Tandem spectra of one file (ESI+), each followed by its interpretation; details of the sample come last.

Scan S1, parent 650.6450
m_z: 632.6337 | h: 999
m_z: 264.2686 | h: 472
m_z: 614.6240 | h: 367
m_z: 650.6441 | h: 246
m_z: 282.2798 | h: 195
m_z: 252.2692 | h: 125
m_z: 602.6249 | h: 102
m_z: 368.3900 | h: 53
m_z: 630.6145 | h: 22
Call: Level 3: Cer 18:1;O2/24:0 | C42H83NO3 | [M+H]+. Double-bond positions are not determined. tR 8.8 min.
Annotated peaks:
  650.6441 = precursor
  632.6337 = C42H82NO2+ (H2O lost)
  614.6240 = C42H80NO+ (2 H2O lost)
  602.6249 = C41H80NO+ (CH4O2 lost)
  368.3900 = C24H50NO+
  282.2798 = C18H36NO+
  264.2686 = C18H34N+
  252.2692 = C17H34N+

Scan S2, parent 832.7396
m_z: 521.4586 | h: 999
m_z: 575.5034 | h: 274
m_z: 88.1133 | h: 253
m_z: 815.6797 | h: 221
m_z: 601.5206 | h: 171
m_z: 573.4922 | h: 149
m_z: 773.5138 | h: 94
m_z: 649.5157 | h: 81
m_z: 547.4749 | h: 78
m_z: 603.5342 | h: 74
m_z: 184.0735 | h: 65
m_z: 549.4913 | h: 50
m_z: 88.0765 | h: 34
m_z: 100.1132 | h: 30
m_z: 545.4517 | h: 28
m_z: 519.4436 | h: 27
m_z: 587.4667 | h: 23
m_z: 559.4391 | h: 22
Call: Ion formula C52H98NO6+; adduct and structure open. Likely class: Glycerolipids. tR 9.3 min.
Annotated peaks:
  603.5342 = C39H71O4+
  601.5206 = C39H69O4+
  575.5034 = C37H67O4+
  573.4922 = C37H65O4+
  549.4913 = C35H65O4+
  547.4749 = C35H63O4+
  521.4586 = C33H61O4+

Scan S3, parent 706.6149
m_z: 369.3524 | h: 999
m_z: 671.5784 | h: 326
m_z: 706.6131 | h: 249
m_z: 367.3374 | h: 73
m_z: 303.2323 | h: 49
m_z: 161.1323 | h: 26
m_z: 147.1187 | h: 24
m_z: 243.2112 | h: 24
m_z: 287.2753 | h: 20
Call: Lipid CE 20:4;O (C47H76O3, [M+NH4]+); chains and positions are not fixed. tR 9.1 min.
Annotated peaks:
  706.6131 = precursor
  671.5784 = C47H75O2+ (H2O + NH3 lost)
  369.3524 = C27H45+
  367.3374 = C27H43+
  303.2323 = C20H31O2+

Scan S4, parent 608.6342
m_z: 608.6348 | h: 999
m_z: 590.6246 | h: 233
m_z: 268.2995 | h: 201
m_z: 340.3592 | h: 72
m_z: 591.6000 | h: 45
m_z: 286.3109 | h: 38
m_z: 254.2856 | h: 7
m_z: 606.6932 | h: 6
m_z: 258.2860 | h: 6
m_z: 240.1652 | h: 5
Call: C40H82NO2+; most likely C40H81NO2 as [M+H]+. No structure assigned. Likely class: Fatty Acyls. tR 8.9 min.
Annotated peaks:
  608.6348 = precursor
  590.6246 = C40H80NO+ (H2O lost)
  340.3592 = C22H46NO+
  286.3109 = C18H40NO+
  268.2995 = C18H38N+
Chance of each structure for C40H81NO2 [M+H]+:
  N-[(2S,3R)-3-hydroxyoctadecan-2-yl]docosanamide, CCCCCCCCCCCCCCCCCCCCCC(=O)NC(C)C(O)CCCCCCCCCCCCCCC: 0.30
  CCCCCCCCCCCCCCCCCCCCCC(=O)NC(CO)CCCCCCCCCCCCCCCC (in silico): 0.05
  other: 0.65

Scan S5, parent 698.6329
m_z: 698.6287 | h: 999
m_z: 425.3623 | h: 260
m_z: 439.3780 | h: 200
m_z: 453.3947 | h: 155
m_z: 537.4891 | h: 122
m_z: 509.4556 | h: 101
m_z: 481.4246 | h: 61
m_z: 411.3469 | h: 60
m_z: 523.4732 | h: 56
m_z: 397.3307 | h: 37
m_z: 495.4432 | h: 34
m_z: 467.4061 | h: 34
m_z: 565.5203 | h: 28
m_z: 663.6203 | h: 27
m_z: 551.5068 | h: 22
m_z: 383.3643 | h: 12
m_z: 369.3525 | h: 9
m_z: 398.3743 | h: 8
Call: Lipid: TG 39:0 (C42H80O6, [M+NH4]+). Only the total of carbons and double bonds is known. tR 9.2 min.
Annotated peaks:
  698.6287 = precursor
  565.5203 = C36H69O4+
  551.5068 = C35H67O4+
  537.4891 = C34H65O4+
  523.4732 = C33H63O4+
  509.4556 = C32H61O4+
  495.4432 = C31H59O4+
  481.4246 = C30H57O4+
  453.3947 = C28H53O4+
  439.3780 = C27H51O4+
  425.3623 = C26H49O4+
  411.3469 = C25H47O4+
  397.3307 = C24H45O4+

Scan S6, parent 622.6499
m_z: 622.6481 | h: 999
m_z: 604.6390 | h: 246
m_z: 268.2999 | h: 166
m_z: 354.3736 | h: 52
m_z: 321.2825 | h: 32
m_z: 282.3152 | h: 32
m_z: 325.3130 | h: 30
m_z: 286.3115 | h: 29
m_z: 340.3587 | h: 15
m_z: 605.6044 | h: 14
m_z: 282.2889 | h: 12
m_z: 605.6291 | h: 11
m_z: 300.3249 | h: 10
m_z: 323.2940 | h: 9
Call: Ion formula C41H84NO2+; adduct and structure open. tR 9.0 min.
Annotated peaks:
  622.6481 = precursor
  604.6390 = C41H82NO+ (H2O lost)
  354.3736 = C23H48NO+
  340.3587 = C22H46NO+
  286.3115 = C18H40NO+
  282.3152 = C19H40N+
  268.2999 = C18H38N+

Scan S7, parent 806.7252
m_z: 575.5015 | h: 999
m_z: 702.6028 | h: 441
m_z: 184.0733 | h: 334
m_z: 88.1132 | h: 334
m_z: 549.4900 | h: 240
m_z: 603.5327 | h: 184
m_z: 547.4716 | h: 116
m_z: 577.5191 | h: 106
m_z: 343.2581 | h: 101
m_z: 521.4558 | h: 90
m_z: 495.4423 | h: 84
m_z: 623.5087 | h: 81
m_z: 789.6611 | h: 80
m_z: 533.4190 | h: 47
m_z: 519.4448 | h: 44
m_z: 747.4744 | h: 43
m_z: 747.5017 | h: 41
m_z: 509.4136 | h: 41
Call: The ion is best explained as C50H96NO6+. tR 9.2 min.
Annotated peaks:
  603.5327 = C39H71O4+
  577.5191 = C37H69O4+
  575.5015 = C37H67O4+
  549.4900 = C35H65O4+
  547.4716 = C35H63O4+
  521.4558 = C33H61O4+
  519.4448 = C33H59O4+
  495.4423 = C31H59O4+
  184.0733 = C9H12O4+•
  88.1132 = C5H14N+

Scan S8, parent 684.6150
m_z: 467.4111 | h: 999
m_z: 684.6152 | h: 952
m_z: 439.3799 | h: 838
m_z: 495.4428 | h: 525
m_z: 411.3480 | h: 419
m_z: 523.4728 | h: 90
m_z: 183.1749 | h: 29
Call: Level 3: TG 38:0 | C41H78O6 | [M+NH4]+. Only the total of carbons and double bonds is known. tR 9.0 min.
Annotated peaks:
  684.6152 = precursor
  523.4728 = C33H63O4+
  495.4428 = C31H59O4+
  467.4111 = C29H55O4+
  439.3799 = C27H51O4+
  411.3480 = C25H47O4+

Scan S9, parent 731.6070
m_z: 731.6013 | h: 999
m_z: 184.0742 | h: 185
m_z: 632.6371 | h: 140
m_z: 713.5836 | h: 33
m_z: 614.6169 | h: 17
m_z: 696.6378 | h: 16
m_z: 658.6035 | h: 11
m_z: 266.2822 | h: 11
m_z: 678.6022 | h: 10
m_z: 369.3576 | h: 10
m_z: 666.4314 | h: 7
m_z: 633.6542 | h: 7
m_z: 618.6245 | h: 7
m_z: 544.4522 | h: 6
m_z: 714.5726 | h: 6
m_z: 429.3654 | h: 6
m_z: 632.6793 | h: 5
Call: sphingomyelin; SM 36:1;O2; C41H83N2O6P; [M+H]+. tR 8.6 min.
Annotated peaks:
  731.6013 = precursor
  184.0742 = C5H15NO4P+

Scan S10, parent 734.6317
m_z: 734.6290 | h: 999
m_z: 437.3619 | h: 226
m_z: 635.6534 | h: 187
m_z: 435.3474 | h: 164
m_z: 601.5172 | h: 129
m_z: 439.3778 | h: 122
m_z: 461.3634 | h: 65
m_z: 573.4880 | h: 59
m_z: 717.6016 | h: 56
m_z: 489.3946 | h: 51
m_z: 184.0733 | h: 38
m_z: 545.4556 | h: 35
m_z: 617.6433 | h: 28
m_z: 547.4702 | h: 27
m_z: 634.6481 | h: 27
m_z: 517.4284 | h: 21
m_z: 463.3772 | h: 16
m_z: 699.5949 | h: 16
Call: triacylglycerol; TG 42:3; C45H80O6; [M+NH4]+. Sum composition; the individual chains are not resolved. tR 8.9 min.
Annotated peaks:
  734.6290 = precursor
  717.6016 = C45H81O6+ (NH3 lost)
  699.5949 = C45H79O5+ (H2O + NH3 lost)
  634.6481 = C42H84NO2+ (C3O4 lost)
  601.5172 = C39H69O4+
  573.4880 = C37H65O4+
  547.4702 = C35H63O4+
  545.4556 = C35H61O4+
  517.4284 = C33H57O4+
  489.3946 = C31H53O4+
  463.3772 = C29H51O4+
  461.3634 = C29H49O4+
  439.3778 = C27H51O4+
  437.3619 = C27H49O4+
  435.3474 = C27H47O4+

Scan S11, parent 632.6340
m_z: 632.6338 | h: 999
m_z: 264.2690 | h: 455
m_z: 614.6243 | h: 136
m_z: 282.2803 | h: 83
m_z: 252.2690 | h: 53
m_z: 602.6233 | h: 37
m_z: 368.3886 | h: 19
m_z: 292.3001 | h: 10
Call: Ion formula C42H82NO2+; adduct and structure open. tR 8.8 min.
Annotated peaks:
  632.6338 = precursor
  614.6243 = C42H80NO+ (H2O lost)
  602.6233 = C41H80NO+ (CH2O lost)
  368.3886 = C24H50NO+
  282.2803 = C18H36NO+
  264.2690 = C18H34N+
  252.2690 = C17H34N+

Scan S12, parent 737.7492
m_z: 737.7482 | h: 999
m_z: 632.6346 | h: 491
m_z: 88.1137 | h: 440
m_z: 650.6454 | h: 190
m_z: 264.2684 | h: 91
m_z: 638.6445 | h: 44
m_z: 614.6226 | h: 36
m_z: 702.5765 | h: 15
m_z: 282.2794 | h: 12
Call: No annotation. tR 8.9 min.

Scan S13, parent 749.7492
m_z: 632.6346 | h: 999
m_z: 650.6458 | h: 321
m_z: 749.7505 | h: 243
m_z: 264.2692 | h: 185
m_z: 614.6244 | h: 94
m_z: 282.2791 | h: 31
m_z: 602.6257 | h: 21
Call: Lipid Cer 48:2;O2 (C48H93NO3, [M+NH4]+); chains and positions are not fixed. tR 8.9 min.
Annotated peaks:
  749.7505 = precursor
  650.6458 = C42H84NO3+ (C6H13N lost)
  632.6346 = C42H82NO2+
  264.2692 = C18H34N+

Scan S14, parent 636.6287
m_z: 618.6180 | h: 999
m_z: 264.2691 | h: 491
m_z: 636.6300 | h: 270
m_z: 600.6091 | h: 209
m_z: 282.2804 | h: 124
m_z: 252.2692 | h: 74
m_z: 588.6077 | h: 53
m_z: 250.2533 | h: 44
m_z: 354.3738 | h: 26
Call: Cer 18:1;O2/23:0, C41H81NO3, [M+H]+; ceramide by its class-specific fragments. Double-bond positions are not determined. tR 8.6 min.
Annotated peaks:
  636.6300 = precursor
  618.6180 = C41H80NO2+ (H2O lost)
  600.6091 = C41H78NO+ (2 H2O lost)
  588.6077 = C40H78NO+ (CH4O2 lost)
  282.2804 = C18H36NO+
  264.2691 = C18H34N+
  252.2692 = C17H34N+
  250.2533 = C17H32N+

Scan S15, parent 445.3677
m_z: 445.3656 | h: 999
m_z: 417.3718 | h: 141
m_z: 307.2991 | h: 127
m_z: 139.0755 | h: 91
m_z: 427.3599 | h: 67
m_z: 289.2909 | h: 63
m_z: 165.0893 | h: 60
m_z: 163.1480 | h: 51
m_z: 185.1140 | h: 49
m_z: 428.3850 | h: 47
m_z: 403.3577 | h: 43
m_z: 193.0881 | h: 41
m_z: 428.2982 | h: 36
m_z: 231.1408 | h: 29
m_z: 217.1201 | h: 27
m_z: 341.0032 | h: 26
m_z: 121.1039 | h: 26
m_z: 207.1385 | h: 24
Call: Ion formula C29H49O3+; adduct and structure open. tR 8.7 min.
Annotated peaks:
  445.3656 = precursor
  427.3599 = C29H47O2+ (H2O lost)
  417.3718 = C28H49O2+ (CO lost)
  403.3577 = C27H47O2+ (C2H2O lost)
  307.2991 = C21H39O+
  289.2909 = C21H37+
  207.1385 = C13H19O2+
  163.1480 = C12H19+
  139.0755 = C8H11O2+

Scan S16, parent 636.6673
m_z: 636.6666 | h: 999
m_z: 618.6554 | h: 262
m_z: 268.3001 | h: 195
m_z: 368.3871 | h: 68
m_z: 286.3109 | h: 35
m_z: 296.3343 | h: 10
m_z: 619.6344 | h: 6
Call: Ion formula C42H86NO2+; adduct and structure open. tR 9.2 min.
Annotated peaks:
  636.6666 = precursor
  618.6554 = C42H84NO+ (H2O lost)
  368.3871 = C24H50NO+
  286.3109 = C18H40NO+
  268.3001 = C18H38N+

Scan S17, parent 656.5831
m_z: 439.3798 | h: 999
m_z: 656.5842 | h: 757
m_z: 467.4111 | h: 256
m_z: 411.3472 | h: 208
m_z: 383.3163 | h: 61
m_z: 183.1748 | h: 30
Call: [M+NH4]+ of TG 36:0, C39H74O6 (rule-based lipid annotation). tR 8.6 min.
Annotated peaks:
  656.5842 = precursor
  467.4111 = C29H55O4+
  439.3798 = C27H51O4+
  411.3472 = C25H47O4+
  383.3163 = C23H43O4+

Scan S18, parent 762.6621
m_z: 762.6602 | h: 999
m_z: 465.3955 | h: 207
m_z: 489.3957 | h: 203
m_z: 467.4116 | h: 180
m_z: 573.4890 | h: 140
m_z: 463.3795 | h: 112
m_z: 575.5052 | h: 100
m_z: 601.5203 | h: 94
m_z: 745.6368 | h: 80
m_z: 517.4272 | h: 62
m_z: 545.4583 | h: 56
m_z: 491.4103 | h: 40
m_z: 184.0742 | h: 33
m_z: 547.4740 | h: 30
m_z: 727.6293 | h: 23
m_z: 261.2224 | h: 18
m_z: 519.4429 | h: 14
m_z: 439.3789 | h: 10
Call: [M+NH4]+ of TG 44:3, C47H84O6 (rule-based lipid annotation). tR 9.3 min.
Annotated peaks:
  762.6602 = precursor
  745.6368 = C47H85O6+ (NH3 lost)
  727.6293 = C47H83O5+ (H2O + NH3 lost)
  601.5203 = C39H69O4+
  575.5052 = C37H67O4+
  573.4890 = C37H65O4+
  547.4740 = C35H63O4+
  545.4583 = C35H61O4+
  519.4429 = C33H59O4+
  517.4272 = C33H57O4+
  491.4103 = C31H55O4+
  489.3957 = C31H53O4+
  467.4116 = C29H55O4+
  465.3955 = C29H53O4+
  463.3795 = C29H51O4+
  439.3789 = C27H51O4+
  261.2224 = C18H29O+

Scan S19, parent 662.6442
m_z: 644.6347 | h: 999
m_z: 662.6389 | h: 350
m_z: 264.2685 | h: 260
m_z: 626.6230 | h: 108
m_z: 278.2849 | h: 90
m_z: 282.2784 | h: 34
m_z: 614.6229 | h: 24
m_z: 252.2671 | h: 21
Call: Ion formula C43H84NO3+; adduct and structure open. Likely class: Sphingolipids. tR 8.6 min.
Annotated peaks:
  662.6389 = precursor
  644.6347 = C43H82NO2+ (H2O lost)
  626.6230 = C43H80NO+ (2 H2O lost)
  278.2849 = C19H36N+
  264.2685 = C18H34N+

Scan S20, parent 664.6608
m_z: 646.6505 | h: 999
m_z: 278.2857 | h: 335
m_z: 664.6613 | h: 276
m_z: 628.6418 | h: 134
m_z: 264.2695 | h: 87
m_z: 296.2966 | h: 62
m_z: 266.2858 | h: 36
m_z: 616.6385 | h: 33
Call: Ion formula C43H86NO3+; adduct and structure open. Likely class: Sphingolipids. tR 9.0 min.
Annotated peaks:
  664.6613 = precursor
  646.6505 = C43H84NO2+ (H2O lost)
  628.6418 = C43H82NO+ (2 H2O lost)
  296.2966 = C19H38NO+
  278.2857 = C19H36N+
  264.2695 = C18H34N+

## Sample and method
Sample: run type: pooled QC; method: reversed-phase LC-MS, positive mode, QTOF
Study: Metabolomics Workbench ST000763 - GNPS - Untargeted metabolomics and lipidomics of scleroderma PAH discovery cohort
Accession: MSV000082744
